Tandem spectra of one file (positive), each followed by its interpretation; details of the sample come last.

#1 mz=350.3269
ms2 = [(151.0968, 100.0, "C6H15O4+ (C13H29N lost)"), (89.0599, 86.4), (133.0861, 13.5), (85.1014, 11.5, "C6H13+"), (107.0704, 6.2, "C4H11O3+"), (262.1885, 6.2), (333.3005, 3.8), (318.2130, 3.1)]
C19H44NO4+; most likely C19H40O4 as [M+NH4]+. No structure assigned. Likely class: Organooxygen compounds. Confidence 0.94. Elutes at 666 s.
Candidates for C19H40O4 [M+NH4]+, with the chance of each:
2-[2-(2-tridecoxyethoxy)ethoxy]ethanol, CCCCCCCCCCCCCOCCOCCOCCO (0.50)
2-[2-(2-tridecan-2-yloxyethoxy)ethoxy]ethanol, CCCCCCCCCCCC(C)OCCOCCOCCO (0.09)
other (0.41)

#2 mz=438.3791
ms2 = [(89.0599, 100.0), (133.0862, 78.4), (239.1494, 44.7, "C10H23O6+ (C13H29N lost)"), (421.3529, 24.7, "C23H49O6+ (NH3 lost)"), (177.1127, 19.4), (85.1015, 17.1, "C6H13+"), (87.0444, 6.1, "C4H7O2+"), (271.2640, 5.7), (371.7914, 4.6), (153.8959, 4.5), (115.0760, 4.4, "C6H11O2+"), (151.0967, 3.9)]
C23H52NO6+; most likely C23H48O6 as [M+NH4]+. No structure assigned. Likely class: Organooxygen compounds. Confidence 0.98. Elutes at 668 s.
Candidates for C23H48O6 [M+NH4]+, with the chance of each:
2-[2-[2-[2-(2-tridecoxyethoxy)ethoxy]ethoxy]ethoxy]ethanol, CCCCCCCCCCCCCOCCOCCOCCOCCOCCO (0.30)
other (0.70)

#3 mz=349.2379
ms2 = [(317.2112, 100.0, "C20H29O3+ (CH4O lost)"), (163.0755, 78.8, "C10H11O2+ (C11H22O2 lost)"), (261.1849, 62.6, "C17H25O2+ (C4H8O2 lost)"), (135.1170, 47.7, "C10H15+"), (231.1591, 45.8, "C12H23O4+ (C9H10 lost)"), (153.1275, 27.9, "C10H17O+ (C11H16O3 lost)"), (349.2380, 21.4, "C21H33O4+ (precursor)"), (175.1115, 18.5, "C12H15O+ (C9H18O3 lost)"), (149.0962, 17.0, "C10H13O+"), (289.2159, 15.6, "C19H29O2+ (C2H4O2 lost)"), (107.0856, 10.0, "C8H11+"), (93.0700, 9.9, "C7H9+"), (163.1123, 9.8, "C11H15O+ (C10H18O3 lost)"), (79.0545, 8.9, "C6H7+"), (95.0857, 8.5, "C7H11+"), (97.0652, 7.3, "C6H9O+"), (137.0963, 7.1, "C9H13O+"), (109.1013, 6.4, "C8H13+"), (145.1013, 6.2, "C11H13+"), (121.1010, 6.0, "C9H13+"), (81.0701, 3.9), (133.1016, 3.6)]
C21H33O4+; most likely C21H32O4 as [M+H]+. No structure assigned. Confidence 0.89. Elutes at 670 s.

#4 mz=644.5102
ms2 = [(213.0761, 100.0, "C10H13O5+"), (139.0755, 15.3, "C8H11O2+"), (167.0705, 10.2, "C9H11O3+"), (185.0809, 10.1, "C9H13O4+"), (123.0806, 7.9, "C8H11O+"), (195.0653, 6.6, "C10H11O4+"), (169.0862, 4.4, "C9H13O3+"), (455.3371, 3.1), (121.0647, 3.1), (343.2108, 2.6), (95.0857, 2.6), (447.3492, 2.4), (325.2006, 2.3)]
C36H70NO8+; most likely C36H66O8 as [M+NH4]+. No structure assigned. Confidence 0.94. Elutes at 686 s.

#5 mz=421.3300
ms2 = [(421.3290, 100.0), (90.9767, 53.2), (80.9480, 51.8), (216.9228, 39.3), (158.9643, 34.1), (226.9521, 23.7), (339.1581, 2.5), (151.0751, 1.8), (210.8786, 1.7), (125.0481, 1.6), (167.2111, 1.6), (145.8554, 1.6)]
Unknown. Elutes at 702 s.

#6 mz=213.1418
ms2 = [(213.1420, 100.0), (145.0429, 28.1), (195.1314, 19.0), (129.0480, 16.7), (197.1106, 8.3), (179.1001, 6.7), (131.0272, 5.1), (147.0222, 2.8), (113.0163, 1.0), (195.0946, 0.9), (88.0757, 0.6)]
No annotation. Elutes at 772 s.

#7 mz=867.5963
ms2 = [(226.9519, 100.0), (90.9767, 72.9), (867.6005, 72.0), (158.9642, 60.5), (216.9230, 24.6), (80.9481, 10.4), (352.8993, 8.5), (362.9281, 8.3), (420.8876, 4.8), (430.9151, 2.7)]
Unknown. Elutes at 784 s.

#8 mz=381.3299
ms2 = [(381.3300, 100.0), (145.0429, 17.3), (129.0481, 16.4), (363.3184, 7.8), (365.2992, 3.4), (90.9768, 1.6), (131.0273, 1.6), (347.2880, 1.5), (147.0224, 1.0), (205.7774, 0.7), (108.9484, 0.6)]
Unknown. Elutes at 784 s.

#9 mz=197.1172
ms2 = [(179.1069, 100.0, "C11H15O2+ (H2O lost)"), (197.1164, 76.9, "C11H17O3+ (precursor)"), (135.1169, 57.9, "C10H15+ (CH2O3 lost)"), (107.0856, 36.6, "C8H11+ (C3H6O3 lost)"), (133.1013, 36.6, "C10H13+ (CH2O2 + H2O lost)"), (161.0963, 31.2, "C11H13O+ (2 H2O lost)"), (138.0663, 22.2), (93.0700, 13.0, "C7H9+ (C4H8O3 lost)"), (131.9747, 7.3), (137.0600, 6.8, "C8H9O2+ (C3H8O lost)"), (95.0493, 6.6, "C6H7O+ (C5H10O2 lost)"), (105.0700, 6.6, "C8H9+ (C3H8O3 lost)"), (151.1122, 6.5, "C10H15O+ (CH2O2 lost)"), (113.9639, 6.3), (91.0543, 6.2, "C7H7+ (C4H10O3 lost)"), (137.0957, 5.5, "C9H13O+ (C2H4O2 lost)"), (109.1009, 5.5, "C8H13+ (C3H4O3 lost)"), (119.0851, 5.2, "C9H11+ (C2H6O3 lost)"), (169.1329, 4.0), (173.9780, 3.9), (121.0642, 3.7, "C8H9O+ (C3H8O2 lost)"), (151.0753, 3.0, "C9H11O2+ (C2H6O lost)")]
[M+H]+, C11H16O3, CC1(C)CC(O)CC2(C)OC(=O)C=C12, Loliolide [level 2]. Belongs to Organoheterocyclic compounds / Benzofurans. Elutes at 807 s.

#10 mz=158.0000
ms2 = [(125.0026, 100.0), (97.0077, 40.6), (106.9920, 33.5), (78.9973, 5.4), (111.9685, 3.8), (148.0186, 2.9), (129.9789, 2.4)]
Unknown. Elutes at 811 s.

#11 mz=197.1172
ms2 = [(179.1068, 100.0, "C11H15O2+ (H2O lost)"), (197.1165, 80.5, "C11H17O3+ (precursor)"), (135.1169, 50.1, "C10H15+ (CH2O3 lost)"), (133.1012, 33.8, "C10H13+ (CH2O2 + H2O lost)"), (107.0856, 33.8, "C8H11+ (C3H6O3 lost)"), (161.0962, 27.1, "C11H13O+ (2 H2O lost)"), (138.0664, 17.6), (93.0699, 8.9, "C7H9+ (C4H8O3 lost)"), (95.0491, 7.0, "C6H7O+ (C5H10O2 lost)"), (151.1116, 6.9, "C10H15O+ (CH2O2 lost)"), (137.0961, 6.8, "C9H13O+ (C2H4O2 lost)"), (105.0700, 6.6, "C8H9+ (C3H8O3 lost)"), (137.0597, 6.6, "C8H9O2+ (C3H8O lost)"), (109.1013, 5.5, "C8H13+ (C3H4O3 lost)"), (91.0540, 4.2, "C7H7+ (C4H10O3 lost)"), (121.0643, 4.1, "C8H9O+ (C3H8O2 lost)"), (141.0539, 3.9), (119.0852, 3.6, "C9H11+ (C2H6O3 lost)"), (169.1330, 3.3), (109.0645, 2.8, "C7H9O+ (C4H8O2 lost)"), (113.9637, 2.2)]
Loliolide, C11H16O3, [M+H]+, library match (level 2). SMILES C12=CC(=O)OC1(C)CC(O)CC2(C)C. Compound class: Organoheterocyclic compounds / Benzofurans. Elutes at 812 s.

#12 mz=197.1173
ms2 = [(179.1068, 100.0, "C11H15O2+ (H2O lost)"), (197.1164, 80.3, "C11H17O3+ (precursor)"), (135.1169, 54.5, "C10H15+ (CH2O3 lost)"), (133.1012, 35.5, "C10H13+ (CH2O2 + H2O lost)"), (107.0856, 35.5, "C8H11+ (C3H6O3 lost)"), (161.0964, 30.2, "C11H13O+ (2 H2O lost)"), (138.0663, 18.0), (93.0700, 7.9, "C7H9+ (C4H8O3 lost)"), (151.1119, 6.1, "C10H15O+ (CH2O2 lost)"), (95.0492, 5.9, "C6H7O+ (C5H10O2 lost)"), (105.0700, 5.7, "C8H9+ (C3H8O3 lost)"), (137.0595, 5.5, "C8H9O2+ (C3H8O lost)"), (121.0649, 5.2, "C8H9O+ (C3H8O2 lost)"), (109.1013, 5.1, "C8H13+ (C3H4O3 lost)"), (137.0963, 4.9, "C9H13O+ (C2H4O2 lost)"), (109.0650, 4.7, "C7H9O+ (C4H8O2 lost)"), (119.0852, 4.5, "C9H11+ (C2H6O3 lost)"), (91.0539, 4.1, "C7H7+ (C4H10O3 lost)"), (141.0542, 3.8), (169.1334, 3.8), (81.0698, 2.7, "C6H9+ (C5H8O3 lost)"), (151.0751, 2.5, "C9H11O2+ (C2H6O lost)")]
Loliolide, C11H16O3, [M+H]+, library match (level 2). SMILES CC1(C)CC(O)CC2(C)OC(=O)C=C12. (Organoheterocyclic compounds / Benzofurans). Elutes at 817 s.

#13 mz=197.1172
ms2 = [(179.1068, 100.0, "C11H15O2+ (H2O lost)"), (197.1164, 69.3, "C11H17O3+ (precursor)"), (135.1169, 51.1, "C10H15+ (CH2O3 lost)"), (107.0856, 32.7, "C8H11+ (C3H6O3 lost)"), (133.1012, 31.7, "C10H13+ (CH2O2 + H2O lost)"), (161.0963, 27.8, "C11H13O+ (2 H2O lost)"), (138.0663, 15.1), (93.0700, 9.8, "C7H9+ (C4H8O3 lost)"), (151.1116, 7.0, "C10H15O+ (CH2O2 lost)"), (137.0598, 6.4, "C8H9O2+ (C3H8O lost)"), (137.0961, 6.3, "C9H13O+ (C2H4O2 lost)"), (105.0699, 6.2, "C8H9+ (C3H8O3 lost)"), (95.0493, 5.7, "C6H7O+ (C5H10O2 lost)"), (119.0858, 4.6, "C9H11+ (C2H6O3 lost)"), (169.1330, 3.9), (91.0540, 3.7, "C7H7+ (C4H10O3 lost)"), (109.0644, 3.7, "C7H9O+ (C4H8O2 lost)"), (109.1008, 3.7, "C8H13+ (C3H4O3 lost)"), (141.0540, 3.4), (121.0644, 3.2, "C8H9O+ (C3H8O2 lost)"), (95.0852, 2.8, "C7H11+ (C4H6O3 lost)"), (123.1165, 2.5, "C9H15+ (C2H2O3 lost)")]
[M+H]+, C11H16O3, CC1(C)CC(O)CC2(C)OC(=O)C=C12, Loliolide [level 2]. Class: Organoheterocyclic compounds > Benzofurans. Elutes at 823 s.

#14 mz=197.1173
ms2 = [(179.1068, 100.0, "C11H15O2+ (H2O lost)"), (197.1164, 81.5, "C11H17O3+ (precursor)"), (135.1168, 48.7, "C10H15+ (CH2O3 lost)"), (107.0855, 32.4, "C8H11+ (C3H6O3 lost)"), (133.1012, 31.6, "C10H13+ (CH2O2 + H2O lost)"), (161.0962, 28.9, "C11H13O+ (2 H2O lost)"), (138.0663, 14.4), (93.0700, 8.6, "C7H9+ (C4H8O3 lost)"), (151.1118, 6.9, "C10H15O+ (CH2O2 lost)"), (95.0491, 6.7, "C6H7O+ (C5H10O2 lost)"), (105.0699, 6.5, "C8H9+ (C3H8O3 lost)"), (137.0961, 6.5, "C9H13O+ (C2H4O2 lost)"), (137.0601, 6.1, "C8H9O2+ (C3H8O lost)"), (119.0858, 5.4, "C9H11+ (C2H6O3 lost)"), (109.1011, 4.9, "C8H13+ (C3H4O3 lost)"), (121.0648, 4.0, "C8H9O+ (C3H8O2 lost)"), (109.0644, 3.8, "C7H9O+ (C4H8O2 lost)"), (91.0539, 3.5, "C7H7+ (C4H10O3 lost)"), (141.0541, 3.3), (123.1164, 3.2, "C9H15+ (C2H2O3 lost)"), (95.0852, 2.8, "C7H11+ (C4H6O3 lost)"), (123.0438, 2.7, "C7H7O2+ (C4H10O lost)")]
Putatively Loliolide (C11H16O3, [M+H]+): CC1(C)CC(O)CC2(C)OC(=O)C=C12 Stereochemistry is not determined. Class: Organoheterocyclic compounds / Benzofurans. Elutes at 829 s.

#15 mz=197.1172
ms2 = [(179.1068, 100.0, "C11H15O2+ (H2O lost)"), (197.1163, 82.4, "C11H17O3+ (precursor)"), (135.1169, 53.6, "C10H15+ (CH2O3 lost)"), (107.0856, 36.2, "C8H11+ (C3H6O3 lost)"), (133.1012, 33.1, "C10H13+ (CH2O2 + H2O lost)"), (161.0963, 29.8, "C11H13O+ (2 H2O lost)"), (138.0661, 16.4), (93.0700, 8.8, "C7H9+ (C4H8O3 lost)"), (95.0491, 6.4, "C6H7O+ (C5H10O2 lost)"), (137.0963, 6.4, "C9H13O+ (C2H4O2 lost)"), (151.1118, 6.3, "C10H15O+ (CH2O2 lost)"), (137.0599, 6.1, "C8H9O2+ (C3H8O lost)"), (109.1010, 5.3, "C8H13+ (C3H4O3 lost)"), (105.0698, 4.8, "C8H9+ (C3H8O3 lost)"), (119.0856, 4.6, "C9H11+ (C2H6O3 lost)"), (121.0644, 4.1, "C8H9O+ (C3H8O2 lost)"), (91.0538, 3.8, "C7H7+ (C4H10O3 lost)"), (141.0539, 3.7), (109.0644, 3.5, "C7H9O+ (C4H8O2 lost)"), (169.1327, 2.9), (151.0750, 2.9, "C9H11O2+ (C2H6O lost)"), (123.0799, 2.8, "C8H11O+ (C3H6O2 lost)")]
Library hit: Loliolide; C11H16O3; [M+H]+; CC1(C)CC(O)CC2(C)OC(=O)C=C12. (Organoheterocyclic compounds / Benzofurans). Elutes at 834 s.

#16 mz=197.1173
ms2 = [(179.1068, 100.0, "C11H15O2+ (H2O lost)"), (197.1164, 76.7, "C11H17O3+ (precursor)"), (135.1169, 49.6, "C10H15+ (CH2O3 lost)"), (107.0856, 33.7, "C8H11+ (C3H6O3 lost)"), (133.1012, 32.3, "C10H13+ (CH2O2 + H2O lost)"), (161.0964, 27.8, "C11H13O+ (2 H2O lost)"), (138.0663, 14.5), (93.0700, 8.1, "C7H9+ (C4H8O3 lost)"), (105.0700, 7.2, "C8H9+ (C3H8O3 lost)"), (151.1123, 6.4, "C10H15O+ (CH2O2 lost)"), (95.0492, 6.2, "C6H7O+ (C5H10O2 lost)"), (137.0599, 5.9, "C8H9O2+ (C3H8O lost)"), (137.0963, 5.4, "C9H13O+ (C2H4O2 lost)"), (121.0648, 4.5, "C8H9O+ (C3H8O2 lost)"), (109.1011, 4.4, "C8H13+ (C3H4O3 lost)"), (91.0544, 4.2, "C7H7+ (C4H10O3 lost)"), (119.0857, 4.0, "C9H11+ (C2H6O3 lost)"), (169.1329, 3.6), (109.0645, 2.9, "C7H9O+ (C4H8O2 lost)"), (123.0436, 2.8, "C7H7O2+ (C4H10O lost)"), (123.0801, 2.6, "C8H11O+ (C3H6O2 lost)"), (151.0749, 2.3, "C9H11O2+ (C2H6O lost)")]
Level 2: Loliolide | C11H16O3 | [M+H]+ | CC1(C)CC(O)CC2(C)OC(=O)C=C12. Compound class: Organoheterocyclic compounds / Benzofurans. Elutes at 839 s.

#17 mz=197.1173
ms2 = [(179.1068, 100.0, "C11H15O2+ (H2O lost)"), (197.1164, 78.8, "C11H17O3+ (precursor)"), (135.1169, 50.0, "C10H15+ (CH2O3 lost)"), (133.1013, 35.0, "C10H13+ (CH2O2 + H2O lost)"), (107.0856, 31.3, "C8H11+ (C3H6O3 lost)"), (161.0963, 29.2, "C11H13O+ (2 H2O lost)"), (138.0663, 13.5), (93.0701, 11.5, "C7H9+ (C4H8O3 lost)"), (137.0599, 7.4, "C8H9O2+ (C3H8O lost)"), (151.1120, 6.4, "C10H15O+ (CH2O2 lost)"), (95.0493, 6.4, "C6H7O+ (C5H10O2 lost)"), (105.0699, 6.1, "C8H9+ (C3H8O3 lost)"), (137.0958, 5.2, "C9H13O+ (C2H4O2 lost)"), (109.0650, 4.1, "C7H9O+ (C4H8O2 lost)"), (119.0851, 3.8, "C9H11+ (C2H6O3 lost)"), (121.0643, 3.8, "C8H9O+ (C3H8O2 lost)"), (95.0854, 3.8, "C7H11+ (C4H6O3 lost)"), (141.0541, 3.5), (151.0750, 3.4, "C9H11O2+ (C2H6O lost)"), (109.1008, 3.4, "C8H13+ (C3H4O3 lost)"), (169.1329, 3.1), (91.0538, 2.5, "C7H7+ (C4H10O3 lost)")]
C11H16O3, seen as [M+H]+. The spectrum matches Loliolide, CC1(C)CC(O)CC2(C)OC(=O)C=C12 (MSI level 2). Belongs to Organoheterocyclic compounds / Benzofurans. Elutes at 845 s.

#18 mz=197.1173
ms2 = [(179.1069, 100.0, "C11H15O2+ (H2O lost)"), (197.1163, 75.4, "C11H17O3+ (precursor)"), (135.1169, 55.6, "C10H15+ (CH2O3 lost)"), (107.0856, 35.2, "C8H11+ (C3H6O3 lost)"), (133.1013, 31.4, "C10H13+ (CH2O2 + H2O lost)"), (161.0963, 28.2, "C11H13O+ (2 H2O lost)"), (138.0664, 16.1), (93.0700, 9.3, "C7H9+ (C4H8O3 lost)"), (105.0700, 6.8, "C8H9+ (C3H8O3 lost)"), (137.0961, 6.1, "C9H13O+ (C2H4O2 lost)"), (137.0599, 5.6, "C8H9O2+ (C3H8O lost)"), (91.0541, 5.5, "C7H7+ (C4H10O3 lost)"), (121.0648, 5.4, "C8H9O+ (C3H8O2 lost)"), (95.0494, 5.3, "C6H7O+ (C5H10O2 lost)"), (151.1118, 5.2, "C10H15O+ (CH2O2 lost)"), (119.0856, 5.1, "C9H11+ (C2H6O3 lost)"), (109.1013, 4.8, "C8H13+ (C3H4O3 lost)"), (109.0644, 4.1, "C7H9O+ (C4H8O2 lost)"), (123.0799, 3.3, "C8H11O+ (C3H6O2 lost)"), (151.0748, 3.2, "C9H11O2+ (C2H6O lost)"), (141.0540, 3.1), (81.0697, 2.8, "C6H9+ (C5H8O3 lost)")]
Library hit: Loliolide; C11H16O3; [M+H]+; CC1(C)CC(O)CC2(C)OC(=O)C=C12. Compound class: Organoheterocyclic compounds > Benzofurans. Elutes at 850 s.

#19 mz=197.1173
ms2 = [(179.1068, 100.0, "C11H15O2+ (H2O lost)"), (197.1161, 76.1, "C11H17O3+ (precursor)"), (135.1169, 54.6, "C10H15+ (CH2O3 lost)"), (107.0856, 35.1, "C8H11+ (C3H6O3 lost)"), (133.1012, 32.0, "C10H13+ (CH2O2 + H2O lost)"), (161.0963, 28.2, "C11H13O+ (2 H2O lost)"), (138.0664, 14.2), (93.0700, 9.7, "C7H9+ (C4H8O3 lost)"), (105.0698, 6.7, "C8H9+ (C3H8O3 lost)"), (137.0961, 6.3, "C9H13O+ (C2H4O2 lost)"), (95.0492, 6.3, "C6H7O+ (C5H10O2 lost)"), (137.0596, 6.0, "C8H9O2+ (C3H8O lost)"), (151.1120, 5.4, "C10H15O+ (CH2O2 lost)"), (109.1012, 4.7, "C8H13+ (C3H4O3 lost)"), (119.0849, 4.1, "C9H11+ (C2H6O3 lost)"), (169.1328, 3.6), (121.0642, 3.3, "C8H9O+ (C3H8O2 lost)"), (109.0643, 3.2, "C7H9O+ (C4H8O2 lost)"), (91.0537, 3.0, "C7H7+ (C4H10O3 lost)"), (141.0537, 3.0), (95.0850, 2.7, "C7H11+ (C4H6O3 lost)"), (81.0697, 2.7, "C6H9+ (C5H8O3 lost)")]
[M+H]+, C11H16O3, CC1(C)CC(O)CC2(C)OC(=O)C=C12, Loliolide [level 2]. Belongs to Organoheterocyclic compounds / Benzofurans. Elutes at 855 s.

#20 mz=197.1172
ms2 = [(179.1068, 100.0, "C11H15O2+ (H2O lost)"), (197.1162, 81.8, "C11H17O3+ (precursor)"), (135.1169, 49.6, "C10H15+ (CH2O3 lost)"), (133.1012, 33.9, "C10H13+ (CH2O2 + H2O lost)"), (107.0856, 33.6, "C8H11+ (C3H6O3 lost)"), (161.0963, 25.9, "C11H13O+ (2 H2O lost)"), (138.0662, 12.7), (93.0700, 11.2, "C7H9+ (C4H8O3 lost)"), (105.0698, 7.5, "C8H9+ (C3H8O3 lost)"), (137.0962, 6.8, "C9H13O+ (C2H4O2 lost)"), (95.0493, 6.3, "C6H7O+ (C5H10O2 lost)"), (137.0599, 6.1, "C8H9O2+ (C3H8O lost)"), (151.1120, 5.5, "C10H15O+ (CH2O2 lost)"), (109.1015, 5.4, "C8H13+ (C3H4O3 lost)"), (121.0646, 4.5, "C8H9O+ (C3H8O2 lost)"), (119.0856, 4.5, "C9H11+ (C2H6O3 lost)"), (169.1329, 4.2), (109.0643, 4.1, "C7H9O+ (C4H8O2 lost)"), (91.0539, 4.0, "C7H7+ (C4H10O3 lost)"), (141.0539, 3.9), (123.1159, 3.2), (151.0748, 3.0, "C9H11O2+ (C2H6O lost)")]
C11H16O3, seen as [M+H]+. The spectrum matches Loliolide, CC1(C)CC(O)CC2(C)OC(=O)C=C12 (MSI level 2). No standard was run, so an isomer is possible. Class: Organoheterocyclic compounds / Benzofurans. Elutes at 860 s.

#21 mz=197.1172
ms2 = [(179.1068, 100.0, "C11H15O2+ (H2O lost)"), (197.1162, 81.2, "C11H17O3+ (precursor)"), (135.1169, 52.5, "C10H15+ (CH2O3 lost)"), (107.0856, 33.1, "C8H11+ (C3H6O3 lost)"), (133.1012, 32.9, "C10H13+ (CH2O2 + H2O lost)"), (161.0962, 28.7, "C11H13O+ (2 H2O lost)"), (138.0662, 16.9), (93.0700, 9.7, "C7H9+ (C4H8O3 lost)"), (137.0599, 7.0, "C8H9O2+ (C3H8O lost)"), (151.1121, 7.0, "C10H15O+ (CH2O2 lost)"), (105.0701, 6.0, "C8H9+ (C3H8O3 lost)"), (119.0857, 5.8, "C9H11+ (C2H6O3 lost)"), (137.0961, 5.2, "C9H13O+ (C2H4O2 lost)"), (95.0492, 5.0, "C6H7O+ (C5H10O2 lost)"), (109.0643, 3.9, "C7H9O+ (C4H8O2 lost)"), (121.0643, 3.8, "C8H9O+ (C3H8O2 lost)"), (91.0538, 3.6, "C7H7+ (C4H10O3 lost)"), (151.0747, 3.5, "C9H11O2+ (C2H6O lost)"), (169.1329, 3.2), (109.1006, 3.1, "C8H13+ (C3H4O3 lost)"), (141.0540, 2.6), (81.0699, 2.6, "C6H9+ (C5H8O3 lost)")]
Level 2: Loliolide | C11H16O3 | [M+H]+ | CC1(C)CC(O)CC2(C)OC(=O)C=C12. (Organoheterocyclic compounds / Benzofurans). Elutes at 866 s.

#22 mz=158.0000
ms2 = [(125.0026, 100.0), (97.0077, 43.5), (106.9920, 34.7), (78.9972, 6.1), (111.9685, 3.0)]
No annotation. Elutes at 870 s.

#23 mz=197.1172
ms2 = [(179.1068, 100.0, "C11H15O2+ (H2O lost)"), (197.1161, 78.1, "C11H17O3+ (precursor)"), (135.1169, 47.0, "C10H15+ (CH2O3 lost)"), (133.1013, 35.4, "C10H13+ (CH2O2 + H2O lost)"), (107.0856, 30.1, "C8H11+ (C3H6O3 lost)"), (161.0963, 26.9, "C11H13O+ (2 H2O lost)"), (138.0662, 13.5), (93.0700, 11.3, "C7H9+ (C4H8O3 lost)"), (137.0600, 7.3, "C8H9O2+ (C3H8O lost)"), (105.0701, 6.8, "C8H9+ (C3H8O3 lost)"), (95.0493, 6.3, "C6H7O+ (C5H10O2 lost)"), (137.0962, 5.9, "C9H13O+ (C2H4O2 lost)"), (151.1118, 5.2, "C10H15O+ (CH2O2 lost)"), (119.0855, 4.7, "C9H11+ (C2H6O3 lost)"), (91.0539, 4.2, "C7H7+ (C4H10O3 lost)"), (169.1324, 4.1), (141.0541, 4.0), (109.1007, 3.9, "C8H13+ (C3H4O3 lost)"), (109.0643, 3.7, "C7H9O+ (C4H8O2 lost)"), (121.0641, 3.5, "C8H9O+ (C3H8O2 lost)"), (81.0698, 3.3, "C6H9+ (C5H8O3 lost)"), (151.0747, 3.2, "C9H11O2+ (C2H6O lost)")]
Putatively Loliolide (C11H16O3, [M+H]+): CC1(C)CC(O)CC2(C)OC(=O)C=C12 Stereochemistry is not determined. (Organoheterocyclic compounds > Benzofurans). Elutes at 871 s.

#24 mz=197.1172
ms2 = [(179.1069, 100.0, "C11H15O2+ (H2O lost)"), (197.1162, 79.4, "C11H17O3+ (precursor)"), (135.1169, 51.8, "C10H15+ (CH2O3 lost)"), (133.1013, 34.8, "C10H13+ (CH2O2 + H2O lost)"), (107.0856, 33.0, "C8H11+ (C3H6O3 lost)"), (161.0963, 26.0, "C11H13O+ (2 H2O lost)"), (138.0663, 15.2), (93.0700, 9.8, "C7H9+ (C4H8O3 lost)"), (151.1119, 7.7, "C10H15O+ (CH2O2 lost)"), (105.0702, 7.6, "C8H9+ (C3H8O3 lost)"), (95.0490, 5.9, "C6H7O+ (C5H10O2 lost)"), (137.0599, 5.9, "C8H9O2+ (C3H8O lost)"), (137.0964, 5.7, "C9H13O+ (C2H4O2 lost)"), (119.0852, 4.3, "C9H11+ (C2H6O3 lost)"), (109.1007, 4.0, "C8H13+ (C3H4O3 lost)"), (91.0538, 3.4, "C7H7+ (C4H10O3 lost)"), (141.0537, 3.3), (121.0643, 3.3, "C8H9O+ (C3H8O2 lost)"), (169.1331, 3.2), (109.0644, 3.0, "C7H9O+ (C4H8O2 lost)"), (95.0851, 2.9, "C7H11+ (C4H6O3 lost)")]
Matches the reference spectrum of Loliolide. Formula C11H16O3, ion [M+H]+, structure CC1(C)CC(O)CC2(C)OC(=O)C=C12. Regioisomers cannot be ruled out by MS2. Compound class: Organoheterocyclic compounds / Benzofurans. Elutes at 876 s.

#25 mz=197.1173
ms2 = [(179.1067, 100.0, "C11H15O2+ (H2O lost)"), (197.1159, 71.2, "C11H17O3+ (precursor)"), (135.1168, 48.8, "C10H15+ (CH2O3 lost)"), (133.1012, 36.6, "C10H13+ (CH2O2 + H2O lost)"), (107.0856, 36.5, "C8H11+ (C3H6O3 lost)"), (161.0963, 28.1, "C11H13O+ (2 H2O lost)"), (138.0663, 13.8), (93.0700, 11.8, "C7H9+ (C4H8O3 lost)"), (105.0699, 7.7, "C8H9+ (C3H8O3 lost)"), (151.1122, 6.7, "C10H15O+ (CH2O2 lost)"), (95.0489, 6.5, "C6H7O+ (C5H10O2 lost)"), (137.0961, 5.9, "C9H13O+ (C2H4O2 lost)"), (137.0602, 5.7, "C8H9O2+ (C3H8O lost)"), (121.0645, 5.2, "C8H9O+ (C3H8O2 lost)"), (119.0854, 5.1, "C9H11+ (C2H6O3 lost)"), (169.1328, 4.6), (91.0537, 4.1, "C7H7+ (C4H10O3 lost)"), (109.0643, 4.1, "C7H9O+ (C4H8O2 lost)"), (109.1005, 4.1, "C8H13+ (C3H4O3 lost)"), (151.0745, 3.4), (95.0849, 3.1, "C7H11+ (C4H6O3 lost)"), (141.0544, 2.7)]
Putatively Loliolide (C11H16O3, [M+H]+): CC1(C)CC(O)CC2(C)OC(=O)C=C12. (Organoheterocyclic compounds / Benzofurans). Elutes at 882 s.

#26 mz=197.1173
ms2 = [(179.1068, 100.0, "C11H15O2+ (H2O lost)"), (197.1161, 74.0, "C11H17O3+ (precursor)"), (135.1169, 50.9, "C10H15+ (CH2O3 lost)"), (133.1013, 32.3, "C10H13+ (CH2O2 + H2O lost)"), (107.0856, 32.2, "C8H11+ (C3H6O3 lost)"), (161.0963, 32.2, "C11H13O+ (2 H2O lost)"), (138.0663, 15.9), (93.0699, 11.0, "C7H9+ (C4H8O3 lost)"), (105.0702, 6.8, "C8H9+ (C3H8O3 lost)"), (137.0601, 5.8, "C8H9O2+ (C3H8O lost)"), (137.0958, 5.4, "C9H13O+ (C2H4O2 lost)"), (151.1121, 5.3, "C10H15O+ (CH2O2 lost)"), (109.0642, 4.4, "C7H9O+ (C4H8O2 lost)"), (91.0539, 4.3, "C7H7+ (C4H10O3 lost)"), (95.0488, 4.2, "C6H7O+ (C5H10O2 lost)"), (109.1008, 3.9, "C8H13+ (C3H4O3 lost)"), (119.0851, 3.9, "C9H11+ (C2H6O3 lost)"), (121.0643, 3.6, "C8H9O+ (C3H8O2 lost)"), (169.1329, 3.4), (141.0536, 3.4), (151.0751, 2.5, "C9H11O2+ (C2H6O lost)")]
C11H16O3, seen as [M+H]+. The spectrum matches Loliolide, CC1(C)CC(O)CC2(C)OC(=O)C=C12 (MSI level 2). Compound class: Organoheterocyclic compounds / Benzofurans. Elutes at 887 s.

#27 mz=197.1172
ms2 = [(179.1067, 100.0, "C11H15O2+ (H2O lost)"), (197.1160, 81.8, "C11H17O3+ (precursor)"), (135.1169, 53.4, "C10H15+ (CH2O3 lost)"), (133.1012, 36.8, "C10H13+ (CH2O2 + H2O lost)"), (161.0962, 31.5, "C11H13O+ (2 H2O lost)"), (107.0856, 30.8, "C8H11+ (C3H6O3 lost)"), (138.0661, 16.2), (93.0698, 9.9, "C7H9+ (C4H8O3 lost)"), (151.1119, 7.4, "C10H15O+ (CH2O2 lost)"), (105.0699, 7.0, "C8H9+ (C3H8O3 lost)"), (95.0494, 6.3, "C6H7O+ (C5H10O2 lost)"), (137.0965, 5.3, "C9H13O+ (C2H4O2 lost)"), (137.0597, 5.2, "C8H9O2+ (C3H8O lost)"), (109.0642, 4.7, "C7H9O+ (C4H8O2 lost)"), (91.0539, 4.6, "C7H7+ (C4H10O3 lost)"), (123.0434, 4.2, "C7H7O2+ (C4H10O lost)"), (121.0642, 4.1, "C8H9O+ (C3H8O2 lost)"), (109.1007, 4.0, "C8H13+ (C3H4O3 lost)"), (119.0849, 3.7, "C9H11+ (C2H6O3 lost)"), (141.0540, 3.6), (81.0697, 3.5, "C6H9+ (C5H8O3 lost)"), (98.0595, 3.3)]
Putatively Loliolide (C11H16O3, [M+H]+): CC1(C)CC(O)CC2(C)OC(=O)C=C12. Class: Benzofurans. Elutes at 892 s.

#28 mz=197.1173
ms2 = [(179.1069, 100.0, "C11H15O2+ (H2O lost)"), (197.1162, 74.3, "C11H17O3+ (precursor)"), (135.1169, 49.7, "C10H15+ (CH2O3 lost)"), (133.1013, 34.9, "C10H13+ (CH2O2 + H2O lost)"), (107.0856, 31.9, "C8H11+ (C3H6O3 lost)"), (161.0964, 30.2, "C11H13O+ (2 H2O lost)"), (138.0664, 14.0), (93.0701, 10.1, "C7H9+ (C4H8O3 lost)"), (151.1118, 6.9, "C10H15O+ (CH2O2 lost)"), (137.0597, 6.7, "C8H9O2+ (C3H8O lost)"), (95.0493, 6.0, "C6H7O+ (C5H10O2 lost)"), (105.0702, 5.9, "C8H9+ (C3H8O3 lost)"), (119.0851, 4.7, "C9H11+ (C2H6O3 lost)"), (137.0955, 4.5, "C9H13O+ (C2H4O2 lost)"), (169.1330, 4.5), (109.1008, 4.3, "C8H13+ (C3H4O3 lost)"), (141.0538, 4.1), (91.0540, 3.4, "C7H7+ (C4H10O3 lost)"), (121.0644, 3.4, "C8H9O+ (C3H8O2 lost)"), (109.0645, 3.4, "C7H9O+ (C4H8O2 lost)"), (98.0596, 3.1), (151.0745, 2.6)]
Loliolide, C11H16O3, [M+H]+, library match (level 2). SMILES C1C(O)CC(C)(C)C2=CC(=O)OC12C No standard was run, so an isomer is possible. Belongs to Organoheterocyclic compounds > Benzofurans. Elutes at 897 s.

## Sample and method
Sample origin: Pseudo-nitzschia delicatissima
Mass spectrometer: Q-Exactive
Extract: unfiltered
Material: culture dissolved organic matter
Dataset: Pseudonitzschia Metabolomes
